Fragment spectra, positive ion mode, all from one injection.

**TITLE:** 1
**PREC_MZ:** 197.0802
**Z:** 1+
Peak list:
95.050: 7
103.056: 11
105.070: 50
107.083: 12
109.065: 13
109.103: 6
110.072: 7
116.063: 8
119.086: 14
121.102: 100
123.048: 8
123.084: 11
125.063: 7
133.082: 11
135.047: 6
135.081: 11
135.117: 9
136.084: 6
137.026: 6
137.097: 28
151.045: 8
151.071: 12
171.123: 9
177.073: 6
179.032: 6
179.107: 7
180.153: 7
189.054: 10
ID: Composition C10H13O4+; not identified further. (p = 0.97). Retention 150 s.
Peak formulas, by exact mass: 135.081 C9H11O+; 119.086 C9H11+; 109.065 C7H9O+; 105.070 C8H9+

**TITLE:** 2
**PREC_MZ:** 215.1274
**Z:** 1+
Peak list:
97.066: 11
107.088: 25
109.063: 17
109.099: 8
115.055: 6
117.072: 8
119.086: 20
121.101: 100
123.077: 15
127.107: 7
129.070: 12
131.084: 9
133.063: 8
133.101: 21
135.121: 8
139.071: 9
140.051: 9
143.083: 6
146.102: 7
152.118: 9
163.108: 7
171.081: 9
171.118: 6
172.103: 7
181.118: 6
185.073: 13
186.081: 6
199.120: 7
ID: Composition C11H19O4+; not identified further. (p = 0.94). Retention 156 s.
Peak formulas, by exact mass: 129.070 C10H9+; 119.086 C9H11+; 115.055 C9H7+; 97.066 C6H9O+

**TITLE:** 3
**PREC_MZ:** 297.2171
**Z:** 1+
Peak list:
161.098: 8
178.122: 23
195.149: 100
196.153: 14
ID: C16H29N2O3+; most likely C16H28N2O3 as [M+H]+. No structure assigned. (p = 0.79). Retention 266 s.
Peak formulas, by exact mass: 195.149 C11H19N2O+; 178.122 C11H16NO+

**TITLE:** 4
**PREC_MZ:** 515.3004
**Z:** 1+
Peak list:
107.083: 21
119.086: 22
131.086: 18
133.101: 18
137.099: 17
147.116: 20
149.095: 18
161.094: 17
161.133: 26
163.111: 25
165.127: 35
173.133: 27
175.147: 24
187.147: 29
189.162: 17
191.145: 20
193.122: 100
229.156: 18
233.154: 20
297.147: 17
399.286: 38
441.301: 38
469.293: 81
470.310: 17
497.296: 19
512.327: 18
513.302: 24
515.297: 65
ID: Composition C30H43O7+; not identified further. (p = 0.99). Retention 321 s.
Peak formulas, by exact mass: 515.297 C30H43O7+ (precursor); 469.293 C29H41O5+; 441.301 C28H41O4+; 297.147 C19H21O3+; 233.154 C15H21O2+; 193.122 C12H17O2+; 175.147 C13H19+; 165.127 C11H17O+; 163.111 C11H15O+; 161.133 C12H17+; 149.095 C10H13O+; 147.116 C11H15+; 131.086 C10H11+; 119.086 C9H11+

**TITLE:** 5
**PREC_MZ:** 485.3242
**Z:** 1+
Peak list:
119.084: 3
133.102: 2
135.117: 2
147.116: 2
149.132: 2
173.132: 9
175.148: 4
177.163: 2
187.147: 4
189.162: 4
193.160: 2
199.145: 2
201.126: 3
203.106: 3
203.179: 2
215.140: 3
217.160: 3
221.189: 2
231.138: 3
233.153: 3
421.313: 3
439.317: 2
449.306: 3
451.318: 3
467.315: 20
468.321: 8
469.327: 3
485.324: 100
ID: C30H45O5+; most likely C30H44O5 as [M+H]+. No structure assigned. (p = 0.91). Retention 326 s.
Peak formulas, by exact mass: 485.324 C30H45O5+ (precursor); 468.321 C30H44O4+•; 467.315 C30H43O4+; 449.306 C30H41O3+; 233.153 C15H21O2+; 231.138 C15H19O2+; 203.179 C15H23+; 203.106 C13H15O2+; 187.147 C14H19+; 177.163 C13H21+; 175.148 C13H19+; 173.132 C13H17+; 149.132 C11H17+; 147.116 C11H15+; 135.117 C10H15+

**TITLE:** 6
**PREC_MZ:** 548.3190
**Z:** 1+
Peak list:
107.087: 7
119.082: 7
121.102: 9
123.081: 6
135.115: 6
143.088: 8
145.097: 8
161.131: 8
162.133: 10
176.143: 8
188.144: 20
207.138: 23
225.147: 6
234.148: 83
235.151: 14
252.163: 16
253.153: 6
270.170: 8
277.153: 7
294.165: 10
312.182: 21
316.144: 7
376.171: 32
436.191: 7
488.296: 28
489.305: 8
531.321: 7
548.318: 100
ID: C28H47NNaO8+; most likely C28H47NO8 as [M+Na]+. No structure assigned. Likely class: Carboxylic acids and derivatives. (p = 0.91). Retention 415 s.
Peak formulas, by exact mass: 548.318 C28H47NNaO8+ (precursor); 488.296 C26H43NNaO6+; 376.171 C18H27NNaO6+; 270.170 C14H24NO4+; 234.148 C14H20NO2+; 225.147 C11H22NaO3+; 207.138 C13H19O2+; 188.144 C13H18N+; 176.143 C12H18N+; 123.081 C8H11O+

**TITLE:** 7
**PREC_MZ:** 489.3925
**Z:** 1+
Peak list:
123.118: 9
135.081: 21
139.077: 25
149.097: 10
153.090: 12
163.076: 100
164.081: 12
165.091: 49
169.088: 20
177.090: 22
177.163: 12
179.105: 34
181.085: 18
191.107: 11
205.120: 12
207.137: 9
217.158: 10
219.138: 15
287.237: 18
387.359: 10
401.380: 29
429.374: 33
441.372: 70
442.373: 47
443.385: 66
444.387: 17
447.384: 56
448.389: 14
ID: Composition C31H53O4+; not identified further. Likely class: Prenol lipids. (p = 0.99). Retention 490 s.
Peak formulas, by exact mass: 447.384 C29H51O3+; 441.372 C30H49O2+; 429.374 C29H49O2+; 287.237 C20H31O+; 219.138 C14H19O2+; 217.158 C15H21O+; 207.137 C13H19O2+; 191.107 C12H15O2+; 181.085 C10H13O3+; 165.091 C10H13O2+; 163.076 C10H11O2+; 135.081 C9H11O+; 123.118 C9H15+

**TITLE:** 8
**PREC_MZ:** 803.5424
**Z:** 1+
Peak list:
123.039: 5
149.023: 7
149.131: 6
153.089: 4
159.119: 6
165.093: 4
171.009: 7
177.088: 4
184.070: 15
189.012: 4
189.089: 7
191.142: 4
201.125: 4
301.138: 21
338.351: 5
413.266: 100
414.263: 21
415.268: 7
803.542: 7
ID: Composition C48H76NaO8+; not identified further. (p = 0.99). Retention 506 s.
Peak formulas, by exact mass: 803.542 C48H76NaO8+ (precursor); 201.125 C12H18NaO+; 191.142 C13H19O+; 189.089 C10H14NaO2+; 177.088 C9H14NaO2+; 153.089 C7H14NaO2+; 149.131 C11H17+; 149.023 C8H5O3+

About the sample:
Species: Atta texana
Mass spectrometer: maXis
Method: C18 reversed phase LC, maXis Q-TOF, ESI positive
Extract: dichloromethane-methanol (2:1)
Material: fungus garden
Setting: fungus garden layer D
Data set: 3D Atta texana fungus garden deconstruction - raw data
Keywords: Atta texana, Fungus-growing Atta texana
